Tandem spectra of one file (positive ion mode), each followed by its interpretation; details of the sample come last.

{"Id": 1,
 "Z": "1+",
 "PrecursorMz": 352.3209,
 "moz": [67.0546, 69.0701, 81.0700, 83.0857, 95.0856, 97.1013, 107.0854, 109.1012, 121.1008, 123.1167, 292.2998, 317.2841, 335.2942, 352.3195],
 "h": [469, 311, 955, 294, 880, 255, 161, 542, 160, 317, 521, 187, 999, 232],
 "assignment": ["C5H7+", "C5H9+", "C6H9+", "C6H11+", "C7H11+", "C7H13+", "C8H11+", "C8H13+", "C9H13+", "C9H15+", "C20H38N+ loss of C2H4O2", "C22H37O+ loss of H2O + NH3", "C22H39O2+ loss of NH3", "C22H42NO2+ precursor"]}
ID: Composition C22H42NO2+; not identified further. Likely class: Fatty Acyls. Retention time: 7.6 min.

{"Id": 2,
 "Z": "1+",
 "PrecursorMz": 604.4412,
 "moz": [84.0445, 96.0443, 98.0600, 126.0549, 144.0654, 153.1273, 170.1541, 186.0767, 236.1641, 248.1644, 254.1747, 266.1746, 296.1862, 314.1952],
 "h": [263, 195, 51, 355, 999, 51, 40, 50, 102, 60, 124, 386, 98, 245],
 "assignment": ["C4H6NO+", "C5H6NO+", "C5H8NO+", "C6H8NO2+", "C6H10NO3+", "C10H17O+", "", "C8H12NO4+", "C14H22NO2+", "C15H22NO2+", "C14H24NO3+", "C15H24NO3+", "C16H26NO4+", "C16H28NO5+"]}
ID: Tentative composition C32H62NO9+. Retention time: 7.6 min.

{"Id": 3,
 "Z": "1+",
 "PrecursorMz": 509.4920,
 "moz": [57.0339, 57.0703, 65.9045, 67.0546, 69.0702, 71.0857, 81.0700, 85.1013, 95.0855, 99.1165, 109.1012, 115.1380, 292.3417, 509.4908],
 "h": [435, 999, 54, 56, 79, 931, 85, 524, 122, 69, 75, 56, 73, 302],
 "assignment": ["C3H5O+", "C4H9+", "", "C5H7+", "C5H9+", "C5H11+", "C6H9+", "C6H13+", "C7H11+", "C7H15+", "C8H13+", "", "", "C33H65O3+ precursor"]}
ID: Tentative composition C33H65O3+. Retention time: 7.9 min.

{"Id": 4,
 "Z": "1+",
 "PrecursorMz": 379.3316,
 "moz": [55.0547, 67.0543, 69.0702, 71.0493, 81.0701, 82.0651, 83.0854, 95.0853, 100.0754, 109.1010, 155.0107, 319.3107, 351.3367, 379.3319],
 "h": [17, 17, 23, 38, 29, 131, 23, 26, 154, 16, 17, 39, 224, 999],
 "assignment": ["C4H7+", "C5H7+", "C5H9+", "C4H7O+", "C6H9+", "C5H8N+", "C6H11+", "C7H11+", "C5H10NO+", "C8H13+", "", "C21H39N2+ loss of C2H4O2", "C22H43N2O+ loss of CO", "C23H43N2O2+ precursor"]}
ID: Tentative composition C23H43N2O2+. This ion alone may not settle the call. Retention time: 7.9 min.

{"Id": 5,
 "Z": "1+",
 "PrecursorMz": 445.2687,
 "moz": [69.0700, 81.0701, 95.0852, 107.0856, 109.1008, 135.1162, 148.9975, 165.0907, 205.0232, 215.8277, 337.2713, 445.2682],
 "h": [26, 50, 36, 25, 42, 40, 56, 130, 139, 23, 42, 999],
 "assignment": ["C5H9+", "C6H9+", "C7H11+", "C8H11+", "C8H13+", "C10H15+", "C2H7NaO4P+", "C10H13O2+", "C5H11NaO5P+", "", "C19H38NaO3+", "C21H43NaO6P+ precursor"]}
ID: Ion C21H43NaO6P+, likely [M+Na]+ of C21H43O6P; structure open. Retention time: 7.9 min.
Ranked candidates for C21H43O6P [M+Na]+: CCCCCCCCCCCCCCCC1OCC(COP(=O)(O)OCC)O1 (in silico): 0.11 | CCCCCCCCCCCCCCCC1OCC(COP(=O)(OC)OC)O1: 0.09 | CCCCCCCCCCCCCCC=COCC(O)COP(=O)(O)OCC (in silico): 0.04 | something else: 0.76

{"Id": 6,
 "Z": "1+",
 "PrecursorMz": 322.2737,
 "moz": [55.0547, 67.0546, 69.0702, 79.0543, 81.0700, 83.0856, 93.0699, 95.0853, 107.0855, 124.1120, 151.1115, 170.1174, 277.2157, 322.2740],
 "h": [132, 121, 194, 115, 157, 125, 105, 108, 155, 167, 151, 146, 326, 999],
 "assignment": ["C4H7+", "C5H7+", "C5H9+", "C6H7+", "C6H9+", "C6H11+", "C7H9+", "C7H11+", "C8H11+", "C8H14N+", "C10H15O+", "C9H16NO2+", "C18H29O2+ loss of C2H7N", "C20H36NO2+ precursor"]}
ID: Composition C20H36NO2+; not identified further. Retention time: 7.9 min.

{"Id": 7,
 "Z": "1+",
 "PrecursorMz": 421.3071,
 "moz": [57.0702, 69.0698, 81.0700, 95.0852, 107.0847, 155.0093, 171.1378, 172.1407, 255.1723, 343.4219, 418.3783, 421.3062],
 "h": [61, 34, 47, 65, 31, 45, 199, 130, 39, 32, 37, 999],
 "assignment": ["C4H9+", "C5H9+", "C6H9+", "C7H11+", "C8H11+", "", "C10H19O2+", "", "C16H24NaO+", "", "", "C27H42NaO2+ precursor"]}
ID: Composition C27H42NaO2+; not identified further. This ion alone may not settle the call. Retention time: 8.0 min.

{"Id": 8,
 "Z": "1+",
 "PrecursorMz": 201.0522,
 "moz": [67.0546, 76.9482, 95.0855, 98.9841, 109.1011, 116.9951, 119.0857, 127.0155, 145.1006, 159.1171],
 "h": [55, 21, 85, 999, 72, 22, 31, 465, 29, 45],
 "assignment": ["C5H7+", "", "", "H4O4P+", "", "", "", "C2H8O4P+ loss of C3H6O2", "", ""]}
ID: Ion C5H14O6P+, likely [M+H]+ of C5H13O6P; structure open. Retention time: 8.1 min.
Ranked candidates for C5H13O6P [M+H]+: 2,3-dihydroxypropyl ethyl hydrogen phosphate, CCOP(=O)(O)OCC(O)CO: 0.39 | 1,3-dihydroxypropan-2-yl ethyl hydrogen phosphate, CCOP(=O)(O)OC(CO)CO: 0.19 | something else: 0.42

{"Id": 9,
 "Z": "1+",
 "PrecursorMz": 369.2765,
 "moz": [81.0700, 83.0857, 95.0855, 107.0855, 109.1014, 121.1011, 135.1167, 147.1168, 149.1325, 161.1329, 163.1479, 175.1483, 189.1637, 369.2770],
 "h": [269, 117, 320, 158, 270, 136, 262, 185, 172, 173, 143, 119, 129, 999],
 "assignment": ["C6H9+", "C6H11+", "C7H11+", "C8H11+", "C8H13+", "C9H13+", "C10H15+", "C11H15+", "C11H17+", "C12H17+", "C12H19+", "C13H19+", "C14H21+", "C23H38NaO2+ precursor"]}
ID: Composition C23H38NaO2+; not identified further. This ion alone may not settle the call. Retention time: 8.2 min.

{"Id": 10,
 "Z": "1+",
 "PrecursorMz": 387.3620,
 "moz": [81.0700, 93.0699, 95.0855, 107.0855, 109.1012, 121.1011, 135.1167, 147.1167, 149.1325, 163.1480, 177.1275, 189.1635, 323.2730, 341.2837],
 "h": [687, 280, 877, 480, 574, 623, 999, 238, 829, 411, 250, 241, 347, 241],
 "assignment": ["C6H9+", "C7H9+", "C7H11+", "C8H11+", "C8H13+", "C9H13+", "C10H15+", "C11H15+", "C11H17+", "C12H19+", "C12H17O+", "C14H21+", "", ""]}
ID: Composition C27H47O+; not identified further. Likely class: Steroids and steroid derivatives. Retention time: 8.3 min.
Ranked candidates for C27H46O [M+H]+: CC(CO)CC=CC(C)C1CCC2C3CCC4CCCCC4(C)C3CCC12C: 0.11 | Cholestan-3-One, CC(C)CCCC(C)C1CCC2C3CCC4CC(=O)CCC4(C)C3CCC12C: 0.08 | CCCC(=O)CCC(C)C1CCC2C3CCC4CCCCC4(C)C3CCC12C: 0.04 | something else: 0.77

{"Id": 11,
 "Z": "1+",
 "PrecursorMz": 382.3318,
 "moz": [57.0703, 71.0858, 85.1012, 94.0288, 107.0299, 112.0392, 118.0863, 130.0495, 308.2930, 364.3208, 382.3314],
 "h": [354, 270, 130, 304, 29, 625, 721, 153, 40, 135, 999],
 "assignment": ["C4H9+", "C5H11+", "C6H13+", "C5H4NO+", "", "C5H6NO2+", "C5H12NO2+", "C5H8NO3+", "", "C23H42NO2+ loss of H2O", "C23H44NO3+ precursor"]}
ID: Ion C23H44NO3+, likely [M+H]+ of C23H43NO3; structure open. Retention time: 8.6 min.

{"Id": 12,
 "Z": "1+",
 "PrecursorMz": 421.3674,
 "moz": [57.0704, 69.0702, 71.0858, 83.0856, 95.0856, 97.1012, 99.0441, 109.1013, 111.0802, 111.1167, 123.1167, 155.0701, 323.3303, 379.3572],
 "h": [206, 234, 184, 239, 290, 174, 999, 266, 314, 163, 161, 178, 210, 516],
 "assignment": ["C4H9+", "C5H9+", "C5H11+", "C6H11+", "C7H11+", "C7H13+", "C5H7O2+", "C8H13+", "C7H11O+", "C8H15+", "C9H15+", "C8H11O3+", "C22H43O+ loss of C5H6O2", "C25H47O2+ loss of C2H2O"]}
ID: Composition C27H49O3+; not identified further. Retention time: 9.1 min.

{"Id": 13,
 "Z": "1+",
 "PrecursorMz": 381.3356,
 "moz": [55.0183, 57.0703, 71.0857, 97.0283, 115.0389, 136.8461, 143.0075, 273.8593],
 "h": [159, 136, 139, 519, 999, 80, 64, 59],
 "assignment": ["C3H3O+", "C4H9+", "C5H11+", "C5H5O2+", "C5H7O3+", "", "", ""]}
ID: The ion is best explained as C24H45O3+. Retention time: 9.2 min.

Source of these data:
Source given for the study: environmental samples
Acquired on: Q Exactive
Preparation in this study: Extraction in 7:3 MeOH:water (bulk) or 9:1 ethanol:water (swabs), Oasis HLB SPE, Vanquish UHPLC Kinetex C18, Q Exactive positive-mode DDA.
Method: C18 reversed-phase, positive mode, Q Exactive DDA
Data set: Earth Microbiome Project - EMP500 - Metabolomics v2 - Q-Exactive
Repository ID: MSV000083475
